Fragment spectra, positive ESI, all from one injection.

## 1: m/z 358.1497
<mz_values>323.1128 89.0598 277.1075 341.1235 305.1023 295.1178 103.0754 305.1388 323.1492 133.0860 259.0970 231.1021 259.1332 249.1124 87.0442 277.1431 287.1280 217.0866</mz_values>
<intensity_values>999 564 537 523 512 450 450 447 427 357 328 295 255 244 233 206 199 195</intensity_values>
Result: Composition C16H24NO8+; not identified further. It comes off at 236 s.
Peaks:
  87.0442 C4H7O2+
  89.0598 C4H9O2+
  103.0754 C5H11O2+
  133.0860 C6H13O3+
  217.0866 C13H13O3+
  231.1021 C14H15O3+
  249.1124 C14H17O4+
  259.0970 C15H15O4+ loss of CH9NO4
  277.1075 C15H17O5+ loss of CH7NO3
  295.1178 C15H19O6+ loss of CH5NO2
  305.1023 C16H17O6+ loss of 2 H2O + NH3
  323.1128 C16H19O7+ loss of H2O + NH3
  341.1235 C16H21O8+ loss of NH3

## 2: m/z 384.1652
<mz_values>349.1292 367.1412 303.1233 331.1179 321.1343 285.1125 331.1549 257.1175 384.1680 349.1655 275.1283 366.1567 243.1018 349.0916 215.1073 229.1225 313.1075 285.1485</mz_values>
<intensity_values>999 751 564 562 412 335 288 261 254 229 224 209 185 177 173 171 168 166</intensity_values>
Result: C18H26NO8+; most likely C18H22O8 as [M+NH4]+. No structure assigned. It comes off at 239 s.
Peaks:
  215.1073 C14H15O2+
  229.1225 C15H17O2+
  243.1018 C15H15O3+
  257.1175 C16H17O3+
  275.1283 C16H19O4+
  285.1125 C17H17O4+ loss of CH9NO4
  303.1233 C17H19O5+ loss of CH7NO3
  313.1075 C18H17O5+ loss of H9NO3
  321.1343 C17H21O6+ loss of CH5NO2
  331.1179 C18H19O6+ loss of 2 H2O + NH3
  349.1292 C18H21O7+ loss of H2O + NH3
  384.1680 precursor

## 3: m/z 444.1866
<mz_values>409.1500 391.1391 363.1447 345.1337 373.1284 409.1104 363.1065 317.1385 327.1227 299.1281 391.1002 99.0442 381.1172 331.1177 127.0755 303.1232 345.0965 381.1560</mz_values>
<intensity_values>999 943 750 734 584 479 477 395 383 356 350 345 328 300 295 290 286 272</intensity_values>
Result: C20H30NO10+; most likely C20H26O10 as [M+NH4]+. No structure assigned. It comes off at 239 s.
Peaks:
  99.0442 C5H7O2+
  127.0755 C7H11O2+
  299.1281 C18H19O4+
  303.1232 C17H19O5+
  317.1385 C18H21O5+
  327.1227 C19H19O5+
  331.1177 C18H19O6+
  345.0965 C18H17O7+ loss of C2H13NO3
  345.1337 C19H21O6+ loss of CH9NO4
  363.1065 C18H19O8+ loss of C2H11NO2
  363.1447 C19H23O7+ loss of CH7NO3
  373.1284 C20H21O7+ loss of H9NO3
  381.1172 C18H21O9+ loss of C2H9NO
  391.1391 C20H23O8+ loss of 2 H2O + NH3
  409.1500 C20H25O9+ loss of H2O + NH3

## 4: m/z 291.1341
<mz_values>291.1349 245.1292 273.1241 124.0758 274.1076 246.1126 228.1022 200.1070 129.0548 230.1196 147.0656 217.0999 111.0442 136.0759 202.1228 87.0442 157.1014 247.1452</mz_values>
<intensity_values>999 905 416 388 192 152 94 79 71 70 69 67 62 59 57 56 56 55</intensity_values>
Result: Composition C15H19N2O4+; not identified further. It comes off at 242 s.
Peaks:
  87.0442 C4H7O2+
  111.0442 C6H7O2+
  124.0758 C7H10NO+
  129.0548 C6H9O3+
  136.0759 C8H10NO+
  147.0656 C6H11O4+
  157.1014 C12H13+
  200.1070 C13H14NO+ loss of C2H5NO3
  202.1228 C13H16NO+ loss of C2H3NO3
  228.1022 C14H14NO2+ loss of CH5NO2
  245.1292 C14H17N2O2+ loss of CH2O2
  246.1126 C14H16NO3+ loss of CH3NO
  247.1452 C14H19N2O2+ loss of CO2
  273.1241 C15H17N2O3+ loss of H2O
  274.1076 C15H16NO4+ loss of NH3
  291.1349 precursor

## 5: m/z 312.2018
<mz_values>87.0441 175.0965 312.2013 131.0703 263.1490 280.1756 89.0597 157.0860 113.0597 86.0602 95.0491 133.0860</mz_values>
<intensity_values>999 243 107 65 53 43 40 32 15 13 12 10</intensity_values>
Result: C13H30NO7+; most likely C13H26O7 as [M+NH4]+. No structure assigned. It comes off at 243 s.
Candidates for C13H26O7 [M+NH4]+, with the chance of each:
  COCCOCCOCCOCCOCCOC(C)=O (0.18)
  2-methoxy-1,4,7,10,13,16-hexaoxacyclooctadecane, COC1COCCOCCOCCOCCOCCO1 (0.07)
  COCCOCCOCCOCCOCCOCC=O (0.03)
  something else (0.72)
Peaks:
  87.0441 C4H7O2+
  131.0703 C6H11O3+
  263.1490 C12H23O6+ loss of CH7NO
  280.1756 C12H26NO6+ loss of CH4O
  312.2013 precursor

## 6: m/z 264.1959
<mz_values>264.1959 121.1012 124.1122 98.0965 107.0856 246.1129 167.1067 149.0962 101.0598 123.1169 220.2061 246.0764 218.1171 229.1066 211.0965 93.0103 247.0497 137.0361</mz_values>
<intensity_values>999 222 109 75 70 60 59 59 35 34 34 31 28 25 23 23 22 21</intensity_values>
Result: Composition C16H26NO2+; not identified further. It comes off at 244 s.
Peaks:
  98.0965 C6H12N+
  101.0598 C5H9O2+
  107.0856 C8H11+
  121.1012 C9H13+
  123.1169 C9H15+
  124.1122 C8H14N+
  149.0962 C10H13O+
  167.1067 C10H15O2+ loss of C6H11N
  220.2061 C15H26N+ loss of CO2
  264.1959 precursor

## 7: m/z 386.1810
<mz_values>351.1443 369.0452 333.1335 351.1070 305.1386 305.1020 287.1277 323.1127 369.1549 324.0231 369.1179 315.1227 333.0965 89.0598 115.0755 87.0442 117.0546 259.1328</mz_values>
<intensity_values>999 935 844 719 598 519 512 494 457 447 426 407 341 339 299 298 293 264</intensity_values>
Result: C18H28NO8+; most likely C18H24O8 as [M+NH4]+. No structure assigned. It comes off at 244 s.
Peaks:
  87.0442 C4H7O2+
  89.0598 C4H9O2+
  115.0755 C6H11O2+
  117.0546 C5H9O3+
  259.1328 C16H19O3+
  287.1277 C17H19O4+ loss of CH9NO4
  305.1020 C16H17O6+ loss of C2H11NO2
  305.1386 C17H21O5+ loss of CH7NO3
  315.1227 C18H19O5+ loss of H9NO3
  323.1127 C16H19O7+ loss of C2H9NO
  333.1335 C18H21O6+ loss of 2 H2O + NH3
  351.1443 C18H23O7+ loss of H2O + NH3
  369.1549 C18H25O8+ loss of NH3

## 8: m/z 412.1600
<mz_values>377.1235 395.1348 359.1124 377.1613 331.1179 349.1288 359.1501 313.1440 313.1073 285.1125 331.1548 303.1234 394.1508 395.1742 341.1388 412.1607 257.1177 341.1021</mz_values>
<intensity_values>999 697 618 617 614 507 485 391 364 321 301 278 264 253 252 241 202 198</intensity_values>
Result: Composition C19H26NO9+; not identified further. It comes off at 244 s.
Peaks:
  257.1177 C16H17O3+
  285.1125 C17H17O4+
  303.1234 C17H19O5+
  313.1073 C18H17O5+ loss of CH9NO4
  331.1179 C18H19O6+ loss of CH7NO3
  341.1021 C19H17O6+ loss of H9NO3
  349.1288 C18H21O7+ loss of CH5NO2
  359.1124 C19H19O7+ loss of 2 H2O + NH3
  377.1235 C19H21O8+ loss of H2O + NH3
  394.1508 C19H24NO8+ loss of H2O
  395.1348 C19H23O9+ loss of NH3
  412.1607 precursor

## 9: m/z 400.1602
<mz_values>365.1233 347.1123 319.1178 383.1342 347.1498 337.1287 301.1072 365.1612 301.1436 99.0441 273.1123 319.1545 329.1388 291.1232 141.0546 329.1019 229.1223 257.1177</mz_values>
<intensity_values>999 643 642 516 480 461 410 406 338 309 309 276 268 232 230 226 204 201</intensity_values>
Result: C18H26NO9+; most likely C18H22O9 as [M+NH4]+. No structure assigned. It comes off at 247 s.
Peaks:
  99.0441 C5H7O2+
  141.0546 C7H9O3+
  229.1223 C15H17O2+
  257.1177 C16H17O3+
  273.1123 C16H17O4+
  291.1232 C16H19O5+
  301.1072 C17H17O5+ loss of CH9NO4
  319.1178 C17H19O6+ loss of CH7NO3
  329.1019 C18H17O6+ loss of H9NO3
  337.1287 C17H21O7+ loss of CH5NO2
  347.1123 C18H19O7+ loss of 2 H2O + NH3
  365.1233 C18H21O8+ loss of H2O + NH3
  383.1342 C18H23O9+ loss of NH3

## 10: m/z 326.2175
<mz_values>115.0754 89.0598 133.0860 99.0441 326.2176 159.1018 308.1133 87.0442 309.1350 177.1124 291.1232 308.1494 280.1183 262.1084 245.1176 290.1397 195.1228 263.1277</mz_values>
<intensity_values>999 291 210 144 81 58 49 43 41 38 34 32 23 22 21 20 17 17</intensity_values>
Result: C14H32NO7+; most likely C14H28O7 as [M+NH4]+. No structure assigned. It comes off at 248 s.
Candidates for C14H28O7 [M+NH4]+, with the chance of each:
  C=COCCOCCOCCOCCOCCOCCO (0.13)
  21-Crown-7, C1COCCOCCOCCOCCOCCOCCO1 (0.03)
  something else (0.84)
Peaks:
  87.0442 C4H7O2+
  89.0598 C4H9O2+
  99.0441 C5H7O2+
  115.0754 C6H11O2+
  133.0860 C6H13O3+
  159.1018 C8H15O3+
  326.2176 precursor

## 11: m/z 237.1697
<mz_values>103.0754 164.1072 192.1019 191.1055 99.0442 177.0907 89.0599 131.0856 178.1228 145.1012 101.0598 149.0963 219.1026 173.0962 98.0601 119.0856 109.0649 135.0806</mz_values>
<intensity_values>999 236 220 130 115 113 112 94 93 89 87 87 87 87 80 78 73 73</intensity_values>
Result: C11H25O5+; most likely C11H24O5 as [M+H]+. No structure assigned. It comes off at 248 s.
Peaks:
  89.0599 C4H9O2+
  99.0442 C5H7O2+
  101.0598 C5H9O2+
  103.0754 C5H11O2+
  109.0649 C7H9O+
  119.0856 C9H11+
  135.0806 C9H11O+
  149.0963 C10H13O+ loss of CH12O4

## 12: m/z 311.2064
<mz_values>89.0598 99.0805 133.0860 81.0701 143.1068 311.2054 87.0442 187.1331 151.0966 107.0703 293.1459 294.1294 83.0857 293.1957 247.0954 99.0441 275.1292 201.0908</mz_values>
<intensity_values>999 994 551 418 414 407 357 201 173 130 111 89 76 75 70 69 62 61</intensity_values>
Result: C14H31O7+; most likely C14H30O7 as [M+H]+. No structure assigned. It comes off at 248 s.
Peaks:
  81.0701 C6H9+
  83.0857 C6H11+
  87.0442 C4H7O2+
  89.0598 C4H9O2+
  99.0441 C5H7O2+
  99.0805 C6H11O+
  107.0703 C4H11O3+
  133.0860 C6H13O3+
  143.1068 C8H15O2+
  151.0966 C6H15O4+
  293.1957 C14H29O6+ loss of H2O
  311.2054 precursor

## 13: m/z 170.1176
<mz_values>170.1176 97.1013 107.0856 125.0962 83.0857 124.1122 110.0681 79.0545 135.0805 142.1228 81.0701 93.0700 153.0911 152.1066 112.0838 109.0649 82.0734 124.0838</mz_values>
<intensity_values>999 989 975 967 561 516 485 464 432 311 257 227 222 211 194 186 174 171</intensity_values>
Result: Composition C9H16NO2+; not identified further. It comes off at 248 s.
Candidates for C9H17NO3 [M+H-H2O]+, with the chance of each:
  9-amino-9-oxononanoic acid, NC(=O)CCCCCCCC(=O)O (0.10)
  something else (0.90)
Peaks:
  79.0545 C6H7+ loss of C3H9NO2
  81.0701 C6H9+ loss of C3H7NO2
  83.0857 C6H11+ loss of C3H5NO2
  93.0700 C7H9+ loss of C2H7NO2
  97.1013 C7H13+ loss of C2H3NO2
  107.0856 C8H11+ loss of CH5NO2
  109.0649 C7H9O+ loss of C2H7NO
  124.1122 C8H14N+ loss of CH2O2
  125.0962 C8H13O+ loss of CH3NO
  135.0805 C9H11O+ loss of H2O + NH3
  142.1228 C8H16NO+ loss of CO
  152.1066 C9H14NO+ loss of H2O
  153.0911 C9H13O2+ loss of NH3
  170.1176 precursor

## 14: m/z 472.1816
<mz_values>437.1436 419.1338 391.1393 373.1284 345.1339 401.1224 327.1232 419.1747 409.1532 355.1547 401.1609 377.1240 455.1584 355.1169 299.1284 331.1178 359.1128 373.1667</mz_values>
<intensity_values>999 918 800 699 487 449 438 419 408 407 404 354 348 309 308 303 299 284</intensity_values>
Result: C21H30NO11+; most likely C21H26O11 as [M+NH4]+. No structure assigned. It comes off at 250 s.
Peaks:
  299.1284 C18H19O4+
  327.1232 C19H19O5+
  331.1178 C18H19O6+
  345.1339 C19H21O6+
  355.1169 C20H19O6+
  359.1128 C19H19O7+
  373.1284 C20H21O7+ loss of CH9NO4
  377.1240 C19H21O8+ loss of C2H9NO3
  391.1393 C20H23O8+ loss of CH7NO3
  401.1224 C21H21O8+ loss of H9NO3
  419.1338 C21H23O9+ loss of 2 H2O + NH3
  437.1436 C21H25O10+ loss of H2O + NH3

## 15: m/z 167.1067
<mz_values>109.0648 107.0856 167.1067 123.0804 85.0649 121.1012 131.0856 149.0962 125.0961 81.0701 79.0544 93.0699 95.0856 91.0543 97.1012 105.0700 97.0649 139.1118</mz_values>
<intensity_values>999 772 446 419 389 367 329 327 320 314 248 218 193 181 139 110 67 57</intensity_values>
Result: C10H15O2+; most likely C10H14O2 as [M+H]+. No structure assigned. It comes off at 250 s.
Peaks:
  79.0544 C6H7+ loss of C4H8O2
  81.0701 C6H9+ loss of C4H6O2
  85.0649 C5H9O+ loss of C5H6O
  91.0543 C7H7+ loss of C3H8O2
  93.0699 C7H9+ loss of C3H6O2
  95.0856 C7H11+ loss of C3H4O2
  97.0649 C6H9O+ loss of C4H6O
  97.1012 C7H13+ loss of C3H2O2
  105.0700 C8H9+ loss of C2H6O2
  107.0856 C8H11+ loss of C2H4O2
  109.0648 C7H9O+ loss of C3H6O
  121.1012 C9H13+ loss of CH2O2
  123.0804 C8H11O+ loss of C2H4O
  125.0961 C8H13O+ loss of C2H2O
  131.0856 C10H11+ loss of 2 H2O
  139.1118 C9H15O+ loss of CO
  149.0962 C10H13O+ loss of H2O
  167.1067 precursor

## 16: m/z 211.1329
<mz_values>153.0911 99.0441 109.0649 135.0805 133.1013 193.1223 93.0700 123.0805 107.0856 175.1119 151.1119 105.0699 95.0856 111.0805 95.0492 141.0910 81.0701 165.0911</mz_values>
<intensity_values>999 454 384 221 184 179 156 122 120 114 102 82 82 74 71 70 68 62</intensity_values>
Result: Composition C12H19O3+; not identified further. It comes off at 251 s.
Peaks:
  81.0701 C6H9+
  93.0700 C7H9+
  95.0492 C6H7O+
  95.0856 C7H11+
  99.0441 C5H7O2+
  105.0699 C8H9+
  107.0856 C8H11+
  109.0649 C7H9O+
  111.0805 C7H11O+
  123.0805 C8H11O+ loss of C4H8O2
  133.1013 C10H13+ loss of C2H6O3
  135.0805 C9H11O+ loss of C3H8O2
  141.0910 C8H13O2+ loss of C4H6O
  151.1119 C10H15O+ loss of C2H4O2
  153.0911 C9H13O2+ loss of C3H6O
  165.0911 C10H13O2+ loss of C2H6O
  175.1119 C12H15O+ loss of 2 H2O
  193.1223 C12H17O2+ loss of H2O

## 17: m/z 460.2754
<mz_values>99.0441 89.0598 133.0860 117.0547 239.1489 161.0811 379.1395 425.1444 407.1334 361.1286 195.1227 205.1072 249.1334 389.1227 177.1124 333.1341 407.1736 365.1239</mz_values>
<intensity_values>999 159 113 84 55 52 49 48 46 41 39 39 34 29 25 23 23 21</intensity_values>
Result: C19H42NO11+; most likely C19H38O11 as [M+NH4]+. No structure assigned. It comes off at 252 s.
Candidates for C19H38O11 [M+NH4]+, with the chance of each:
  O=C(O)CCOCCOCCOCCOCCOCCOCCOCCOCCO (0.10)
  something else (0.90)
Peaks:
  89.0598 C4H9O2+
  99.0441 C5H7O2+
  117.0547 C5H9O3+
  133.0860 C6H13O3+
  161.0811 C7H13O4+
  239.1489 C10H23O6+

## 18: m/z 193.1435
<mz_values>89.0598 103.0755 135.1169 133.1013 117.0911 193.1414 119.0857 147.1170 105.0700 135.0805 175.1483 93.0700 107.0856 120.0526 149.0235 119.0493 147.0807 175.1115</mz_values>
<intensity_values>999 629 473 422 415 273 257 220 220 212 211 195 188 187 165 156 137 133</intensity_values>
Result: C9H21O4+; most likely C9H20O4 as [M+H]+. No structure assigned. It comes off at 254 s.
Candidates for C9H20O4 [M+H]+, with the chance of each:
  2-[2-(2-Propoxyethoxy)ethoxy]ethanol, CCCOCCOCCOCCO (0.11)
  something else (0.89)
Peaks:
  89.0598 C4H9O2+
  93.0700 C7H9+
  103.0755 C5H11O2+ loss of C4H10O2
  105.0700 C8H9+ loss of CH12O4
  107.0856 C8H11+ loss of CH10O4
  117.0911 C6H13O2+ loss of C3H8O2
  193.1414 precursor

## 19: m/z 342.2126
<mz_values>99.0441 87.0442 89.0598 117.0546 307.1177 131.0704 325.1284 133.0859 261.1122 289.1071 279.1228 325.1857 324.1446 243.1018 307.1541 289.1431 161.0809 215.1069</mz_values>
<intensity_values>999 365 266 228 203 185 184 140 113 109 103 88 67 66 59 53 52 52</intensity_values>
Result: C14H32NO8+; most likely C14H28O8 as [M+NH4]+. No structure assigned. It comes off at 256 s.
Candidates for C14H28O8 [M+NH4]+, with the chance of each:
  COC(=O)CCOCCOCCOCCOCCOCCO (0.23)
  something else (0.77)
Peaks:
  87.0442 C4H7O2+
  89.0598 C4H9O2+
  99.0441 C5H7O2+
  117.0546 C5H9O3+
  131.0704 C6H11O3+
  133.0859 C6H13O3+
  161.0809 C7H13O4+
  325.1857 C14H29O8+ loss of NH3

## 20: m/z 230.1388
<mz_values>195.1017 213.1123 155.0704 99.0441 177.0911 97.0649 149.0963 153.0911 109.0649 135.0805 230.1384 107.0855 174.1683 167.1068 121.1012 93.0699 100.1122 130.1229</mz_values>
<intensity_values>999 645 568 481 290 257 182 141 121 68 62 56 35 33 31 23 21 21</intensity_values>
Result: Composition C11H20NO4+; not identified further. It comes off at 257 s.
Peaks:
  97.0649 C6H9O+
  99.0441 C5H7O2+
  107.0855 C8H11+
  109.0649 C7H9O+
  135.0805 C9H11O+ loss of C2H9NO3
  149.0963 C10H13O+ loss of CH7NO3
  153.0911 C9H13O2+ loss of C2H7NO2
  155.0704 C8H11O3+ loss of C3H9NO
  177.0911 C11H13O2+ loss of 2 H2O + NH3
  195.1017 C11H15O3+ loss of H2O + NH3
  213.1123 C11H17O4+ loss of NH3
  230.1384 precursor

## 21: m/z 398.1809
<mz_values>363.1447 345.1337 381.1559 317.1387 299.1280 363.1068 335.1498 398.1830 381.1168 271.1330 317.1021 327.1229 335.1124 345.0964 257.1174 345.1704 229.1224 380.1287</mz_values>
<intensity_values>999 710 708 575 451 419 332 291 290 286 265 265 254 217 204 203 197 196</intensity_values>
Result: C19H28NO8+; most likely C19H24O8 as [M+NH4]+. No structure assigned. It comes off at 258 s.
Peaks:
  229.1224 C15H17O2+
  257.1174 C16H17O3+
  271.1330 C17H19O3+
  299.1280 C18H19O4+ loss of CH9NO4
  317.1021 C17H17O6+ loss of C2H11NO2
  317.1387 C18H21O5+ loss of CH7NO3
  327.1229 C19H19O5+ loss of H9NO3
  335.1124 C17H19O7+ loss of C2H9NO
  335.1498 C18H23O6+ loss of CH5NO2
  345.1337 C19H21O6+ loss of 2 H2O + NH3
  363.1447 C19H23O7+ loss of H2O + NH3
  398.1830 precursor

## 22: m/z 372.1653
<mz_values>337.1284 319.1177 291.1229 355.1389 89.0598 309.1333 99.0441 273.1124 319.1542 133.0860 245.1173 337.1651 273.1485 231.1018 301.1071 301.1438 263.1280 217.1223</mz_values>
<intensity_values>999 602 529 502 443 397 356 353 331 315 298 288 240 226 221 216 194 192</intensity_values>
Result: C17H26NO8+; most likely C17H22O8 as [M+NH4]+. No structure assigned. It comes off at 260 s.
Peaks:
  89.0598 C4H9O2+
  99.0441 C5H7O2+
  133.0860 C6H13O3+
  217.1223 C14H17O2+
  231.1018 C14H15O3+
  245.1173 C15H17O3+
  263.1280 C15H19O4+
  273.1124 C16H17O4+ loss of CH9NO4
  291.1229 C16H19O5+ loss of CH7NO3
  301.1071 C17H17O5+ loss of H9NO3
  309.1333 C16H21O6+ loss of CH5NO2
  319.1177 C17H19O6+ loss of 2 H2O + NH3
  337.1284 C17H21O7+ loss of H2O + NH3
  355.1389 C17H23O8+ loss of NH3

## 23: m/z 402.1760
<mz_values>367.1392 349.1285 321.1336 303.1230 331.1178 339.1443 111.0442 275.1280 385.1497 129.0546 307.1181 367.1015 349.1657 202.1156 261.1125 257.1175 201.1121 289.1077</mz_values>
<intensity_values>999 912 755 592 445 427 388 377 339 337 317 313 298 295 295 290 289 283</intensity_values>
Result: C18H28NO9+; most likely C18H24O9 as [M+NH4]+. No structure assigned. It comes off at 260 s.
Peaks:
  111.0442 C6H7O2+
  129.0546 C6H9O3+
  201.1121 C10H17O4+
  257.1175 C16H17O3+
  261.1125 C15H17O4+
  275.1280 C16H19O4+
  289.1077 C16H17O5+
  303.1230 C17H19O5+ loss of CH9NO4
  307.1181 C16H19O6+ loss of C2H9NO3
  321.1336 C17H21O6+ loss of CH7NO3
  331.1178 C18H19O6+ loss of H9NO3
  339.1443 C17H23O7+ loss of CH5NO2
  349.1285 C18H21O7+ loss of 2 H2O + NH3
  367.1392 C18H23O8+ loss of H2O + NH3
  385.1497 C18H25O9+ loss of NH3

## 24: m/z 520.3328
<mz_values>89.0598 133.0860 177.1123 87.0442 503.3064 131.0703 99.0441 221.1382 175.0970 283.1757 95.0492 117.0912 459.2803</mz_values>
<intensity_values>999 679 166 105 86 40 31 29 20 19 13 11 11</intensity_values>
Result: Putatively undecaethylene glycol (C22H46O12, [M+NH4]+): OCCOCCOCCOCCOCCOCCOCCOCCOCCOCCOCCO. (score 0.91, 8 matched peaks). It comes off at 260 s.
Peaks:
  87.0442 C4H7O2+
  89.0598 C4H9O2+ (*CCOCCO)
  131.0703 C6H11O3+
  133.0860 C6H13O3+ (*CCOCCOCCO)
  175.0970 C8H15O4+
  177.1123 C8H17O4+ (*CCOCCOCCOCCO)
  221.1382 C10H21O5+ (*CCOCCOCCOCCOCCO)
  503.3064 C22H47O12+ loss of NH3

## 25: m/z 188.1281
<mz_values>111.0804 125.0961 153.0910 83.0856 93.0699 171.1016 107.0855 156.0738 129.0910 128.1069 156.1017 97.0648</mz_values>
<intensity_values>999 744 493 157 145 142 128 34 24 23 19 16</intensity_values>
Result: Composition C9H18NO3+; not identified further. It comes off at 261 s.
Peaks:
  83.0856 C6H11+
  93.0699 C7H9+ loss of C2H9NO3
  107.0855 C8H11+ loss of CH7NO3
  111.0804 C7H11O+ loss of C2H7NO2
  125.0961 C8H13O+ loss of CH5NO2
  153.0910 C9H13O2+ loss of H2O + NH3
  171.1016 C9H15O3+ loss of NH3

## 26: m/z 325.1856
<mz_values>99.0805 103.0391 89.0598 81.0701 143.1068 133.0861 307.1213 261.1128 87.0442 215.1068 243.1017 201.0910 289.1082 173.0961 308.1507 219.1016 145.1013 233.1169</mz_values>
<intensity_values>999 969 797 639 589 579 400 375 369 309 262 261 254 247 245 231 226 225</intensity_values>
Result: C14H29O8+; most likely C14H28O8 as [M+H]+. No structure assigned. It comes off at 262 s.
Peaks:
  81.0701 C6H9+
  87.0442 C4H7O2+
  89.0598 C4H9O2+
  99.0805 C6H11O+
  103.0391 C4H7O3+
  133.0861 C6H13O3+
  143.1068 C8H15O2+
  145.1013 C11H13+
  173.0961 C12H13O+

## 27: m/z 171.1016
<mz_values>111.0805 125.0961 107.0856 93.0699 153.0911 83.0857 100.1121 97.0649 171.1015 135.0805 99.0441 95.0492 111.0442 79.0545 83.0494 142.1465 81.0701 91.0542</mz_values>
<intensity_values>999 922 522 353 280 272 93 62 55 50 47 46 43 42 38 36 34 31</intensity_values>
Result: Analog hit: 3-phenyllactic acid | O=C(O)C(O)Cc1ccccc1 | [M+H]+ | delta +4.0313 | +H4. Ion C9H15O3+, neutral C9H14O3. Probably four more hydrogens; the site is not known. The link is tentative. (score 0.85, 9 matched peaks). It comes off at 264 s.
Peaks:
  79.0545 C6H7+ loss of C3H8O3
  81.0701 C6H9+ loss of C3H6O3
  83.0857 C6H11+ loss of C3H4O3
  91.0542 C7H7+ loss of C2H8O3
  93.0699 C7H9+ loss of C2H6O3
  107.0856 C8H11+ loss of CH2O2 + H2O
  111.0805 C7H11O+ loss of C2H4O2
  125.0961 C8H13O+ loss of CH2O2
  135.0805 C9H11O+ loss of 2 H2O
  153.0911 C9H13O2+ loss of H2O
  171.1015 precursor

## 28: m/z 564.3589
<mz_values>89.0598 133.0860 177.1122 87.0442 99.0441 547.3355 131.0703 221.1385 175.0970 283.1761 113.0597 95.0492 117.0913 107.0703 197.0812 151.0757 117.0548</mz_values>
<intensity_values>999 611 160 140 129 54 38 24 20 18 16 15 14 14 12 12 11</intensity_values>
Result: C24H50O13, [M+NH4]+: dodecaethylene glycol or an isomer (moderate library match). OCCOCCOCCOCCOCCOCCOCCOCCOCCOCCOCCOCCO. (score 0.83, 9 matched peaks). It comes off at 264 s.
Peaks:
  87.0442 C4H7O2+
  89.0598 C4H9O2+
  117.0913 C6H13O2+
  131.0703 C6H11O3+
  133.0860 C6H13O3+
  175.0970 C8H15O4+
  177.1122 C8H17O4+
  221.1385 C10H21O5+

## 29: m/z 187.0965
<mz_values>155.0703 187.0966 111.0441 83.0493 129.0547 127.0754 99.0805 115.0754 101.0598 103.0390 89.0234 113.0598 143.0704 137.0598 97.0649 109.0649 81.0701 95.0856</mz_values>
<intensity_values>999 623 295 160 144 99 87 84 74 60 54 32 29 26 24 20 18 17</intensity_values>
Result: Composition C9H15O4+; not identified further. It comes off at 265 s.
Peaks:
  83.0493 C5H7O+
  89.0234 C3H5O3+ loss of C6H10O
  99.0805 C6H11O+ loss of C3H4O3
  101.0598 C5H9O2+ loss of C4H6O2
  103.0390 C4H7O3+ loss of C5H8O
  111.0441 C6H7O2+ loss of C3H8O2
  115.0754 C6H11O2+ loss of C3H4O2
  127.0754 C7H11O2+ loss of C2H4O2
  129.0547 C6H9O3+ loss of C3H6O
  155.0703 C8H11O3+ loss of CH4O
  187.0966 precursor

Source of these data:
Source given for the study: environmental samples
MS platform: Q Exactive
Study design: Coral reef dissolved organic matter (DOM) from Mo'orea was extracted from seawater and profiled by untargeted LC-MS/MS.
Method: Q Exactive LC-MS/MS, PPL extract
Setting: coral reef, Mo'orea
Material: seawater DOM (PPL extract)
Data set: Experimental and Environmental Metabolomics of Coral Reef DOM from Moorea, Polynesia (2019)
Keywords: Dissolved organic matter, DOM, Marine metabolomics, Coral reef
